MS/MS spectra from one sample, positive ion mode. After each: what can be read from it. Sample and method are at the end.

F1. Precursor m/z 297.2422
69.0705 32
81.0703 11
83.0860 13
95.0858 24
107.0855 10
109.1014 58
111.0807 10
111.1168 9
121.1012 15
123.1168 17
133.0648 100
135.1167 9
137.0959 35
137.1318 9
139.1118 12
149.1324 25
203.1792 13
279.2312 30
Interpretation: Composition C18H33O3+; not identified further. Confidence 1.00. Retention 5.6 min.
Fragment ions: 279.2312 C18H31O2+ (H2O lost); 203.1792 C15H23+ (C3H10O3 lost); 149.1324 C11H17+ (C7H16O3 lost); 139.1118 C9H15O+ (C9H18O2 lost); 137.1318 C10H17+ (C8H16O3 lost); 137.0959 C9H13O+ (C9H20O2 lost); 135.1167 C10H15+ (C8H18O3 lost); 133.0648 C9H9O+ (C9H24O2 lost); 123.1168 C9H15+ (C9H18O3 lost); 121.1012 C9H13+ (C9H20O3 lost); 111.1168 C8H15+ (C10H18O3 lost); 111.0807 C7H11O+ (C11H22O2 lost); 109.1014 C8H13+ (C10H20O3 lost); 107.0855 C8H11+ (C10H22O3 lost); 95.0858 C7H11+; 83.0860 C6H11+; 81.0703 C6H9+; 69.0705 C5H9+

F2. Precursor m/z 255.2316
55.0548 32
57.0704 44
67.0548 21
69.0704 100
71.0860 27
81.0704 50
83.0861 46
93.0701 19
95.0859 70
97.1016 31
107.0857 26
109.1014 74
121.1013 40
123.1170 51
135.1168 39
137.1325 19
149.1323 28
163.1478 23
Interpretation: Composition C16H31O2+; not identified further. Confidence 1.00. Retention 5.7 min.
Fragment ions: 137.1325 C10H17+ (C6H14O2 lost); 135.1168 C10H15+ (C6H16O2 lost); 123.1170 C9H15+ (C7H16O2 lost); 121.1013 C9H13+ (C7H18O2 lost); 109.1014 C8H13+ (C8H18O2 lost); 107.0857 C8H11+ (C8H20O2 lost); 97.1016 C7H13+ (C9H18O2 lost); 95.0859 C7H11+ (C9H20O2 lost); 93.0701 C7H9+ (C9H22O2 lost); 83.0861 C6H11+ (C10H20O2 lost); 81.0704 C6H9+ (C10H22O2 lost); 71.0860 C5H11+ (C11H20O2 lost); 69.0704 C5H9+ (C11H22O2 lost); 67.0548 C5H7+ (C11H24O2 lost); 57.0704 C4H9+ (C12H22O2 lost); 55.0548 C4H7+

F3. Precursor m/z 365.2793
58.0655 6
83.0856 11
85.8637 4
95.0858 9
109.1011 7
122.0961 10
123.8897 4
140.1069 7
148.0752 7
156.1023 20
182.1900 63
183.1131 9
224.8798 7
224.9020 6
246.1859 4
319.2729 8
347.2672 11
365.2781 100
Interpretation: Composition C21H37N2O3+; not identified further. Confidence 0.99. Retention 5.3 min.
Fragment ions: 365.2781 precursor; 246.1859 C16H24NO+ (C5H13NO2 lost); 183.1131 C9H15N2O2+ (C12H22O lost); 182.1900 C12H24N+ (C9H13NO3 lost); 156.1023 C8H14NO2+; 148.0752 C9H10NO+; 140.1069 C8H14NO+; 122.0961 C8H12N+; 109.1011 C8H13+; 95.0858 C7H11+; 83.0856 C6H11+; 58.0655 C3H8N+

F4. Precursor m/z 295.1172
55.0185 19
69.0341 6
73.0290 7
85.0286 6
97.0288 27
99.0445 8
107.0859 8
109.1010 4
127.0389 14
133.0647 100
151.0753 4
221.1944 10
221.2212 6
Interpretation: Composition C15H19O6+; not identified further. Confidence 1.00. Retention 5.4 min.
Fragment ions: 151.0753 C9H11O2+ (C6H8O4 lost); 133.0647 C9H9O+ (C6H10O5 lost); 127.0389 C6H7O3+ (C9H12O3 lost); 109.1010 C8H13+ (C7H6O6 lost); 107.0859 C8H11+ (C7H8O6 lost); 99.0445 C5H7O2+ (C10H12O4 lost); 97.0288 C5H5O2+ (C10H14O4 lost); 85.0286 C4H5O2+; 73.0290 C3H5O2+; 69.0341 C4H5O+; 55.0185 C3H3O+

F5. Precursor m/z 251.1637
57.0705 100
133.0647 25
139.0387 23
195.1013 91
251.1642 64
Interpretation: Level 2: 3,5-Di-Tert-Butyl-4-Hydroxybenzoic Acid | C15H22O3 | [M+H]+ | CC(C)(C)c1cc(C(=O)O)cc(C(C)(C)C)c1O Stereochemistry is not determined. Compound class: Benzenoids / Benzene and substituted derivatives. Retention 5.3 min.
Fragment ions: 251.1642 precursor; 195.1013 C11H15O3+ from *c1cc(C(=O)O)cc(C(C)(C)C)c1O; 139.0387 C7H7O3+ (C8H16 lost); 57.0705 C4H9+ from *C(C)(C)C

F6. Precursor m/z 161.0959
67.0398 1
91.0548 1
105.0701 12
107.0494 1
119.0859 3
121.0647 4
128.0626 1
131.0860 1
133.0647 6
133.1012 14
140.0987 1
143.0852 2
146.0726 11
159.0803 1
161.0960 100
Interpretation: Composition C11H13O+; not identified further. Confidence 1.00. Retention 5.7 min.
Fragment ions: 161.0960 precursor; 146.0726 C10H10O+•; 143.0852 C11H11+ (H2O lost); 133.1012 C10H13+ (CO lost); 133.0647 C9H9O+ (C2H4 lost); 131.0860 C10H11+ (CH2O lost); 121.0647 C8H9O+ (C3H4 lost); 119.0859 C9H11+ (C2H2O lost); 107.0494 C7H7O+ (C4H6 lost); 105.0701 C8H9+ (C3H4O lost); 91.0548 C7H7+ (C4H6O lost)

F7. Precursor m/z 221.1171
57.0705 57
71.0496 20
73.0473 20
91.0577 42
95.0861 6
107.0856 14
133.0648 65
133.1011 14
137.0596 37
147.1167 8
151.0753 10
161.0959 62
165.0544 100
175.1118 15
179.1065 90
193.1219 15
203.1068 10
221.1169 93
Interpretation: Composition C13H17O3+; not identified further. Confidence 1.00. Retention 5.7 min.
Fragment ions: 221.1169 precursor; 203.1068 C13H15O2+ (H2O lost); 193.1219 C12H17O2+ (CO lost); 179.1065 C11H15O2+ (C2H2O lost); 175.1118 C12H15O+ (CH2O2 lost); 165.0544 C9H9O3+ (C4H8 lost); 161.0959 C11H13O+ (C2H4O2 lost); 151.0753 C9H11O2+ (C4H6O lost); 147.1167 C11H15+ (C2H2O3 lost); 137.0596 C8H9O2+ (C5H8O lost); 133.1011 C10H13+ (C3H4O3 lost); 133.0648 C9H9O+ (C4H8O2 lost); 107.0856 C8H11+ (C5H6O3 lost); 95.0861 C7H11+ (C6H6O3 lost); 71.0496 C4H7O+ (C9H10O2 lost); 57.0705 C4H9+ (C9H8O3 lost)

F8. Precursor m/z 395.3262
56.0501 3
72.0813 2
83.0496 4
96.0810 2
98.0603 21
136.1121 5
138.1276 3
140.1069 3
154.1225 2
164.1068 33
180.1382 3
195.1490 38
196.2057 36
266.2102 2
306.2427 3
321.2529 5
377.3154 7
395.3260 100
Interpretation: Composition C23H43N2O3+; not identified further. Confidence 0.98. Retention 5.3 min.
Candidates for C23H42N2O3 [M+H]+, with the chance of each: CN1C(=O)C2(CC(C)(C)N(O)C(C)(C)C2)OC12CCCCCCCCCCC2 (in silico) 0.12; not listed 0.88
Fragment ions: 395.3260 precursor; 377.3154 C23H41N2O2+ (H2O lost); 321.2529 C19H33N2O2+ (C4H10O lost); 306.2427 C19H32NO2+ (C4H11NO lost); 196.2057 C13H26N+ (C10H17NO3 lost); 195.1490 C11H19N2O+; 180.1382 C11H18NO+; 164.1068 C10H14NO+; 154.1225 C9H16NO+; 140.1069 C8H14NO+; 138.1276 C9H16N+; 136.1121 C9H14N+; 98.0603 C5H8NO+; 96.0810 C6H10N+; 83.0496 C5H7O+; 72.0813 C4H10N+; 56.0501 C3H6N+

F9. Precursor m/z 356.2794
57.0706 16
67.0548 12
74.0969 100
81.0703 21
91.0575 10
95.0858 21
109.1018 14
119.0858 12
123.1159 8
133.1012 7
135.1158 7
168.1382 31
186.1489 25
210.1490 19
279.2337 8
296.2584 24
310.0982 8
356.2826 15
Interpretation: Composition C20H38NO4+; not identified further. Confidence 0.98. Retention 5.5 min.
Fragment ions: 356.2826 precursor; 296.2584 C18H34NO2+ (C2H4O2 lost); 210.1490 C12H20NO2+ (C8H18O2 lost); 186.1489 C10H20NO2+ (C10H18O2 lost); 168.1382 C10H18NO+ (C10H20O3 lost); 133.1012 C10H13+; 123.1159 C9H15+; 119.0858 C9H11+; 109.1018 C8H13+; 95.0858 C7H11+; 81.0703 C6H9+; 74.0969 C4H12N+; 67.0548 C5H7+; 57.0706 C4H9+

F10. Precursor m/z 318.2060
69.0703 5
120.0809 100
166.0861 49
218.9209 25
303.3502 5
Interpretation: Composition C19H28NO3+; not identified further. Class: Carboxylic acids and derivatives. Confidence 1.00. Retention 5.4 min.
Fragment ions: 166.0861 C9H12NO2+ (C10H16O lost); 120.0809 C8H10N+ (C11H18O3 lost); 69.0703 C5H9+

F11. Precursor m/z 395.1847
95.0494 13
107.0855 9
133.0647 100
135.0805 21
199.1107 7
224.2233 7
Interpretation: Composition C24H27O5+; not identified further. Confidence 0.93. Retention 5.7 min.
Fragment ions: 135.0805 C9H11O+; 133.0647 C9H9O+; 107.0855 C8H11+; 95.0494 C6H7O+

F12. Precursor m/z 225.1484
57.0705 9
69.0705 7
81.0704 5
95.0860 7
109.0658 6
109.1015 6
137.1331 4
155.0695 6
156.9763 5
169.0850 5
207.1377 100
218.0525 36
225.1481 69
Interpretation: Ion C13H21O3+, likely [M+H]+ of C13H20O3; structure open. Confidence 0.96. Retention 5.5 min.
Candidates for C13H20O3 [M+H]+, with the chance of each: 5-octylfuran-2-carboxylic acid, CCCCCCCCc1ccc(C(=O)O)o1 0.13; 3-(3-methyl-5-pentylfuran-2-yl)propanoic acid, CCCCCc1cc(C)c(CCC(=O)O)o1 0.11; 3-(5-hexylfuran-2-yl)propanoic acid, CCCCCCc1ccc(CCC(=O)O)o1 0.03; not listed 0.73
Fragment ions: 225.1481 precursor; 207.1377 C13H19O2+ (H2O lost); 169.0850 C9H13O3+ (C4H8 lost); 155.0695 C8H11O3+ (C5H10 lost); 137.1331 C10H17+ (C3H4O3 lost); 109.1015 C8H13+ (C5H8O3 lost); 95.0860 C7H11+ (C6H10O3 lost); 81.0704 C6H9+ (C7H12O3 lost); 69.0705 C5H9+ (C8H12O3 lost); 57.0705 C4H9+ (C9H12O3 lost)

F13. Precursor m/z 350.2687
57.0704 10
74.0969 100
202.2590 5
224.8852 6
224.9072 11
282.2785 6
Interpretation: Composition C21H36NO3+; not identified further. Confidence 0.98. Retention 5.7 min.
Fragment ions: 74.0969 C4H12N+; 57.0704 C4H9+

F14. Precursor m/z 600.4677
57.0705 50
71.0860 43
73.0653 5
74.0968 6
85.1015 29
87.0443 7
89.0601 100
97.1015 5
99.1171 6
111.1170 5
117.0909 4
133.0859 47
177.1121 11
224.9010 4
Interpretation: Composition C30H66NO10+; not identified further. Class: Organooxygen compounds. Confidence 1.00. Retention 5.8 min.
Fragment ions: 177.1121 C8H17O4+; 133.0859 C6H13O3+; 117.0909 C6H13O2+; 111.1170 C8H15+; 99.1171 C7H15+; 97.1015 C7H13+; 89.0601 C4H9O2+; 87.0443 C4H7O2+; 85.1015 C6H13+; 73.0653 C4H9O+; 71.0860 C5H11+; 57.0705 C4H9+

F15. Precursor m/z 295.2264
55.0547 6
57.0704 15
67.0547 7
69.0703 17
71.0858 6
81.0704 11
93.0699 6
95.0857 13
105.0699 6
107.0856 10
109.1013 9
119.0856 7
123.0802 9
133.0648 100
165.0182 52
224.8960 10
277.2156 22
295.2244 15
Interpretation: Composition C18H31O3+; not identified further. Confidence 1.00. Retention 5.5 min.
Fragment ions: 295.2244 precursor; 277.2156 C18H29O2+ (H2O lost); 133.0648 C9H9O+ (C9H22O2 lost); 123.0802 C8H11O+ (C10H20O2 lost); 119.0856 C9H11+ (C9H20O3 lost); 109.1013 C8H13+ (C10H18O3 lost); 107.0856 C8H11+ (C10H20O3 lost); 105.0699 C8H9+ (C10H22O3 lost); 95.0857 C7H11+; 93.0699 C7H9+; 81.0704 C6H9+; 71.0858 C5H11+; 69.0703 C5H9+; 67.0547 C5H7+; 57.0704 C4H9+; 55.0547 C4H7+

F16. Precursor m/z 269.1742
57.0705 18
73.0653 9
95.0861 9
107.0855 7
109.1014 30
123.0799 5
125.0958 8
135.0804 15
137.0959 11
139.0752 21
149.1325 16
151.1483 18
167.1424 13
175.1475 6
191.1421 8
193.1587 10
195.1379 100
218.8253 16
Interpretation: Ion C15H25O4+, likely [M+H]+ of C15H24O4; structure open. Confidence 0.90. Retention 5.3 min.
Fragment ions: 195.1379 C12H19O2+ (C3H6O2 lost); 193.1587 C13H21O+ (C2H4O3 lost); 191.1421 C13H19O+ (C2H6O3 lost); 175.1475 C13H19+ (C2H6O4 lost); 167.1424 C11H19O+ (C4H6O3 lost); 151.1483 C11H19+ (C4H6O4 lost); 149.1325 C11H17+ (C4H8O4 lost); 139.0752 C8H11O2+ (C7H14O2 lost); 137.0959 C9H13O+ (C6H12O3 lost); 135.0804 C9H11O+ (C6H14O3 lost); 125.0958 C8H13O+ (C7H12O3 lost); 123.0799 C8H11O+ (C7H14O3 lost); 109.1014 C8H13+ (C7H12O4 lost); 107.0855 C8H11+ (C7H14O4 lost); 95.0861 C7H11+ (C8H14O4 lost); 73.0653 C4H9O+ (C11H16O3 lost); 57.0705 C4H9+

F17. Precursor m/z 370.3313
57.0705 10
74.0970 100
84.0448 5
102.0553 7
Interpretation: Composition C22H44NO3+; not identified further. Class: Fatty Acyls. Confidence 0.99. Retention 5.6 min.
Fragment ions: 102.0553 C4H8NO2+; 84.0448 C4H6NO+; 74.0970 C4H12N+; 57.0705 C4H9+

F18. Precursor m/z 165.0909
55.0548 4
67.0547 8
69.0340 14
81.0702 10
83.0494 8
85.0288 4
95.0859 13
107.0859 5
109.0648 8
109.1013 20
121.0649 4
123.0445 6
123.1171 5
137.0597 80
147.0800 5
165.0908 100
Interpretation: Composition C10H13O2+; not identified further. Confidence 1.00. Retention 5.4 min.
Fragment ions: 165.0908 precursor; 147.0800 C10H11O+ (H2O lost); 137.0597 C8H9O2+ (C2H4 lost); 123.0445 C7H7O2+ (C3H6 lost); 121.0649 C8H9O+ (C2H4O lost); 109.1013 C8H13+ (C2O2 lost); 109.0648 C7H9O+ (C3H4O lost); 107.0859 C8H11+ (C2H2O2 lost); 95.0859 C7H11+ (C3H2O2 lost); 85.0288 C4H5O2+ (C6H8 lost); 83.0494 C5H7O+ (C5H6O lost); 81.0702 C6H9+ (C4H4O2 lost); 69.0340 C4H5O+ (C6H8O lost); 67.0547 C5H7+ (C5H6O2 lost); 55.0548 C4H7+ (C6H6O2 lost)

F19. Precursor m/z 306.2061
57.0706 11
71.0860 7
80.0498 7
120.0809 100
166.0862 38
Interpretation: Ion C18H28NO3+, likely [M+H]+ of C18H27NO3; structure open. Class: Carboxylic acids and derivatives. Confidence 1.00. Retention 5.4 min.
Candidates for C18H27NO3 [M+H]+, with the chance of each: Phe-C9:0, CCCCCCCCC(=O)NC(Cc1ccccc1)C(=O)O 0.29; not listed 0.71
Fragment ions: 166.0862 C9H12NO2+ (C9H16O lost); 120.0809 C8H10N+ (C10H18O3 lost); 80.0498 C5H6N+; 71.0860 C5H11+; 57.0706 C4H9+

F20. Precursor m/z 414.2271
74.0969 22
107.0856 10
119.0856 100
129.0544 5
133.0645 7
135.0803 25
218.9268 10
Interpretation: Composition C24H32NO5+; not identified further. Confidence 0.96. Retention 5.7 min.
Fragment ions: 135.0803 C9H11O+; 133.0645 C9H9O+; 129.0544 C6H9O3+; 119.0856 C9H11+; 107.0856 C8H11+

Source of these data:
Species: Bacillus subtilis
MS platform: Q Exactive HF
Preparation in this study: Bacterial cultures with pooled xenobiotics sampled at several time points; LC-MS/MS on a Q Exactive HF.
Method: Q Exactive HF
Time: time point 0
Title: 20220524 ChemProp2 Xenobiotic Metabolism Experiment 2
